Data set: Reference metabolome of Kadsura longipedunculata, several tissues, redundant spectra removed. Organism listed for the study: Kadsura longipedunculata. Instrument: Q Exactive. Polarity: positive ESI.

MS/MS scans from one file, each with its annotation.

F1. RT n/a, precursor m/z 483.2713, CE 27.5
strong (>30%): 311.258 [C19H35O3+]
medium (5-30%): 55.055 [C4H7+] 57.034 [C3H5O+] 57.071 [C4H9+] 69.071 [C5H9+] 71.086 [C5H11+] 81.071 [C6H9+] 83.086 [C6H11+] 95.086 [C7H11+] 97.102 [C7H13+] 98.985 [H4O4P+] 107.086 [C8H11+] 155.010 [C3H8O5P+] 447.249 [C22H40O7P+ loss of 2 H2O]
weak (<5%): 67.055 [C5H7+] 93.071 [C7H9+] 135.117 [C10H15+]
ID: C22H44O9P+; most likely C22H43O9P as [M+H]+. No structure assigned. Class: Glycerophospholipids. Confidence 0.97.

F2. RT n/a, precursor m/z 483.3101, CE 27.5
strong (>30%): 67.055 [C5H7+] 93.070 [C7H9+] 95.086 [C7H11+] 105.070 [C8H9+] 107.086 [C8H11+] 109.101 [C8H13+] 119.086 [C9H11+] 133.101 [C10H13+] 159.080 [C11H11O+] 275.164 [C17H23O3+] 287.165 [C18H23O3+] 343.226 [C22H31O3+] 465.300 [C30H41O4+ loss of H2O] 483.310 [C30H43O5+ precursor]
medium (5-30%): 91.055 [C7H7+] 121.101 [C9H13+] 145.101 [C11H13+] 369.242 [C24H33O3+]
ID: Precursor ion composition C30H43O5+; no structure assigned.

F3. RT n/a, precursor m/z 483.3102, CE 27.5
strong (>30%): 67.055 [C5H7+] 81.070 [C6H9+] 93.070 [C7H9+] 95.086 [C7H11+] 105.070 [C8H9+] 107.086 [C8H11+] 109.101 [C8H13+] 119.086 [C9H11+] 131.086 [C10H11+] 133.101 [C10H13+] 145.101 [C11H13+] 157.101 [C12H13+] 159.117 [C12H15+] 161.132 [C12H17+] 465.299 483.310 [C30H43O5+ precursor]
medium (5-30%): 91.055 [C7H7+] 121.101 [C9H13+]
ID: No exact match. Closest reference: Alisol F 24-acetate, CC(=O)OC(C1CC(C)C2=C3CC(O)C4C5(C)CCC(=O)C(C)(C)C5CCC4(C)C3(C)CC2O1)C(C)(C)O ([M+H-H2O]+ 513.3575), shifted by -30.0470 (-C2H6). Ion formula C30H43O5+. Treat the relationship as a lead only.

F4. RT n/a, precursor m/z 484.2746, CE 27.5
strong (>30%): 81.070 [C6H9+] 85.029 [C4H5O2+] 95.086 [C7H11+] 137.132 [C10H17+]
medium (5-30%): 57.034 [C3H5O+] 67.055 [C5H7+] 69.034 [C4H5O+] 73.029 [C3H5O2+] 79.055 [C6H7+] 93.070 [C7H9+] 97.029 [C5H5O2+] 115.039 [C5H7O3+] 127.039 [C6H7O3+] 133.049 [C5H9O4+] 145.049 [C6H9O4+] 147.044 [C9H7O2+] 163.060 [C6H11O5+] 303.049
ID: Ion formula C21H42NO11+; adduct and structure open. Confidence 1.00.

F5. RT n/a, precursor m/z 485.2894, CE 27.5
strong (>30%): 67.055 [C5H7+] 81.071 [C6H9+] 91.055 [C7H7+] 93.070 [C7H9+] 95.086 [C7H11+] 105.070 [C8H9+] 107.086 [C8H11+] 109.101 [C8H13+] 119.086 [C9H11+] 121.101 [C9H13+] 131.086 [C10H11+] 133.101 [C10H13+] 145.101 [C11H13+] 159.117 [C12H15+] 407.257 [C27H35O3+ loss of C2H6O3]
medium (5-30%): 143.086 [C11H11+] 147.117 [C11H15+] 157.101 [C12H13+]
ID: Ion formula C29H41O6+; adduct and structure open. Confidence 0.98.

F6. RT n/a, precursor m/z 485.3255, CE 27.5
strong (>30%): 67.055 [C5H7+] 79.055 [C6H7+] 81.070 [C6H9+] 91.055 [C7H7+] 93.070 [C7H9+] 95.086 [C7H11+] 105.070 [C8H9+] 107.086 [C8H11+] 109.101 [C8H13+] 119.086 [C9H11+] 121.101 [C9H13+] 131.085 [C10H11+] 133.101 [C10H13+] 145.101 [C11H13+] 147.116 [C11H15+] 159.117 [C12H15+] 173.133 [C13H17+]
medium (5-30%): 161.133 [C12H17+]
ID: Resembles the [M+H-H2O]+ spectrum of alisol A 24-acetate (CC(=O)OC(C(O)CC(C)C1=C2CC(O)C3C4(C)CCC(=O)C(C)(C)C4CCC3(C)C2(C)CC1)C(C)(C)O, m/z 515.3731); the precursor differs by -C2H6. Ion formula C30H45O5+. The formula is firmer than the structure.

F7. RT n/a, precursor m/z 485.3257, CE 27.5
strong (>30%): 79.055 [C6H7+] 81.071 [C6H9+] 93.070 [C7H9+] 95.086 [C7H11+] 105.070 [C8H9+] 107.086 [C8H11+] 109.102 [C8H13+] 119.086 [C9H11+] 121.101 [C9H13+] 131.086 [C10H11+] 133.101 [C10H13+] 145.101 [C11H13+] 147.117 [C11H15+] 159.117 [C12H15+] 173.132 [C13H17+] 237.148 421.309 [C29H41O2+ loss of CH2O2 + H2O]
medium (5-30%): 91.055 [C7H7+]
ID: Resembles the [M+H-H2O]+ spectrum of Asiatic Acid (CC1CCC2(C(=O)O)CCC3(C)C(=CCC4C5(C)CC(O)C(O)C(C)(CO)C5CCC43C)C2C1C, m/z 471.3469); the precursor differs by +O -H2. Ion formula C30H45O5+. Most simply CH2 oxidized to a carbonyl, position undetermined. Treat the relationship as a lead only.

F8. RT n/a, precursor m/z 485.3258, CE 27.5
strong (>30%): 81.071 [C6H9+] 93.070 [C7H9+] 95.086 [C7H11+] 105.070 [C8H9+] 107.086 [C8H11+] 109.102 [C8H13+] 119.086 [C9H11+] 121.101 [C9H13+] 131.086 [C10H11+] 133.101 [C10H13+] 145.101 [C11H13+]
medium (5-30%): 67.055 [C5H7+] 91.055 [C7H7+] 147.117 [C11H15+] 159.117 [C12H15+] 173.132 [C13H17+] 449.306 [C30H41O3+ loss of 2 H2O] 467.314 [C30H43O4+ loss of H2O]
ID: Ion formula C30H45O5+; adduct and structure open. Confidence 1.00.

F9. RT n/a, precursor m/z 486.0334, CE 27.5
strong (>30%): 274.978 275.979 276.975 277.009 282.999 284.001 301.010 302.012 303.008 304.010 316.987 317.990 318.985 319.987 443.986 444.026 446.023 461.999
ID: Unassigned.

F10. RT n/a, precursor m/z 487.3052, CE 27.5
strong (>30%): 165.091 [C10H13O2+]
medium (5-30%): 67.055 [C5H7+] 81.070 [C6H9+] 95.086 [C7H11+] 109.101 [C8H13+] 137.096 [C9H13O+] 205.122 [C13H17O2+]
weak (<5%): 93.070 [C7H9+] 107.086 [C8H11+] 119.086 [C9H11+] 203.106 [C13H15O2+] 323.221 [C19H31O4+]
ID: Ion formula C29H43O6+; adduct and structure open. Class: Prenol lipids. Confidence 0.98.

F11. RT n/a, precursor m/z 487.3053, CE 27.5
strong (>30%): 165.091 [C10H13O2+]
medium (5-30%): 67.055 [C5H7+] 81.070 [C6H9+] 93.070 [C7H9+] 95.086 [C7H11+] 109.101 [C8H13+] 119.086 [C9H11+] 137.096 [C9H13O+] 205.122 [C13H17O2+]
weak (<5%): 91.055 [C7H7+] 107.086 [C8H11+] 147.044 [C9H7O2+] 203.107 [C13H15O2+] 323.221 [C19H31O4+]
ID: Ion formula C29H43O6+; adduct and structure open. Class: Prenol lipids. Confidence 0.98.

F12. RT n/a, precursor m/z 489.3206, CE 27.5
strong (>30%): 109.101 [C8H13+] 165.091 [C10H13O2+] 177.091 [C11H13O2+] 191.106 [C12H15O2+] 205.122 [C13H17O2+]
medium (5-30%): 55.055 [C4H7+] 67.055 [C5H7+] 69.071 [C5H9+] 81.070 [C6H9+] 93.070 [C7H9+] 95.086 [C7H11+] 97.102 [C7H13+] 105.070 [C8H9+] 107.086 [C8H11+] 121.101 [C9H13+] 137.096 [C9H13O+] 151.075 [C9H11O2+] 203.107 [C13H15O2+]
ID: Ion formula C29H45O6+; adduct and structure open. Confidence 0.99.

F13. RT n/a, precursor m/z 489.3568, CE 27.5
strong (>30%): 67.055 [C5H7+] 79.055 [C6H7+] 81.070 [C6H9+] 93.070 [C7H9+] 109.101 [C8H13+] 489.357 [C30H49O5+ precursor]
medium (5-30%): 55.055 [C4H7+] 69.071 [C5H9+] 91.055 [C7H7+] 95.086 [C7H11+] 105.070 [C8H9+] 107.086 [C8H11+] 119.086 [C9H11+] 121.101 [C9H13+] 131.086 [C10H11+] 133.101 [C10H13+] 145.101 [C11H13+] 397.310 [C27H41O2+ loss of C3H8O3]
ID: Ion formula C30H49O5+; adduct and structure open. Confidence 1.00.

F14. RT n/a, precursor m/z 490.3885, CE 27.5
strong (>30%): 167.070 [C9H11O3+] 427.320 [C28H43O3+ loss of C2H9NO] 445.331 [C28H45O4+ loss of C2H7N]
medium (5-30%): 55.055 [C4H7+] 67.055 [C5H7+] 69.071 [C5H9+] 71.050 [C4H7O+] 81.070 [C6H9+] 95.086 [C7H11+] 109.101 [C8H13+] 123.117 [C9H15+] 137.059 [C8H9O2+] 151.075 [C9H11O2+] 165.054 [C9H9O3+] 165.091 [C10H13O2+] 189.091 [C12H13O2+] 203.107 [C13H15O2+] 207.101 [C12H15O3+]
ID: C30H52NO4+; most likely C30H48O4 as [M+NH4]+. No structure assigned. Confidence 0.93.

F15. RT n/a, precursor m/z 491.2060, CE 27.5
strong (>30%): 137.060 [C8H9O2+] 151.075 [C9H11O2+] 161.060 [C10H9O2+] 175.075 [C11H11O2+] 277.086 [C18H13O3+] 295.096 [C18H15O4+] 309.112 [C19H17O4+] 491.206 [C29H31O7+ precursor]
medium (5-30%): 91.055 [C7H7+] 165.091 [C10H13O2+] 177.091 [C11H13O2+] 189.091 [C12H13O2+] 195.101 [C11H15O3+] 234.067 [C16H10O2+•] 249.091 [C17H13O2+] 297.112 [C18H17O4+] 311.128 [C19H19O4+] 337.143 [C21H21O4+]
ID: Ion formula C29H31O7+; adduct and structure open. Confidence 0.99.

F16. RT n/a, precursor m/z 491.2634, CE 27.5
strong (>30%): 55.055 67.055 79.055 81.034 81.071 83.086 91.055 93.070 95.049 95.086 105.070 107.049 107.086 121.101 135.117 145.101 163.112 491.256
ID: Unassigned.

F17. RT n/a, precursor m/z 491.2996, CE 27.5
strong (>30%): 55.055 [C4H7+] 67.055 [C5H7+] 79.055 [C6H7+] 81.034 [C5H5O+] 81.070 [C6H9+] 91.055 [C7H7+] 93.070 [C7H9+] 95.049 [C6H7O+] 105.070 [C8H9+] 119.086 [C9H11+] 129.070 [C10H9+] 147.117 [C11H15+] 193.122 [C12H17O2+] 473.290 [C28H41O6+ loss of H2O] 491.299 [C28H43O7+ precursor]
medium (5-30%): 83.086 [C6H11+] 95.086 [C7H11+] 211.132 [C12H19O3+]
ID: Ion formula C28H43O7+; adduct and structure open. Confidence 0.93.

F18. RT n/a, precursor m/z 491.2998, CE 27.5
strong (>30%): 55.055 [C4H7+] 67.055 [C5H7+] 79.055 [C6H7+] 81.034 [C5H5O+] 81.071 [C6H9+] 83.086 [C6H11+] 91.055 [C7H7+] 93.070 [C7H9+] 105.070 [C8H9+] 117.070 [C9H9+] 473.288 [C28H41O6+ loss of H2O]
medium (5-30%): 95.050 [C6H7O+] 95.086 [C7H11+] 119.085 [C9H11+] 123.117 [C9H15+] 129.070 [C10H9+] 267.159 [C15H23O4+] 491.301 [C28H43O7+ precursor]
ID: Ion formula C28H43O7+; adduct and structure open. Confidence 0.93.

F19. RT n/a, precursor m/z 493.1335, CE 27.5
strong (>30%): 163.039 [C9H7O3+] 197.059 [C13H9O2+] 213.054 [C13H9O3+] 227.070 [C14H11O3+] 301.070 [C16H13O6+]
medium (5-30%): 83.050 [C5H7O+] 139.039 [C7H7O3+] 165.070 [C13H9+] 181.064 [C13H9O+] 185.059 [C12H9O2+] 199.075 [C13H11O2+] 231.065 [C13H11O4+] 239.070 [C15H11O3+] 255.065 [C15H11O4+] 259.060 [C14H11O5+] 273.075 [C15H13O5+] 291.086 [C15H15O6+] 493.133 [C23H25O12+ precursor]
ID: Ion formula C23H25O12+; adduct and structure open. Confidence 0.95.

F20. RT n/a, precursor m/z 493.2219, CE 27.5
strong (>30%): 137.060 [C8H9O2+]
medium (5-30%): 91.055 [C7H7+] 122.036 131.049 [C9H7O+] 151.075 [C9H11O2+] 163.075 [C10H11O2+] 195.080 [C14H11O+] 227.106 [C15H15O2+] 255.101 [C16H15O3+] 285.112 [C17H17O4+] 287.128 [C17H19O4+]
weak (<5%): 94.042 103.055 [C8H7+] 119.049 [C8H7O+] 161.060 [C10H9O2+] 189.091 [C12H13O2+]
ID: Best ion formula, uncertain: C29H33O7+. Confidence 0.81.
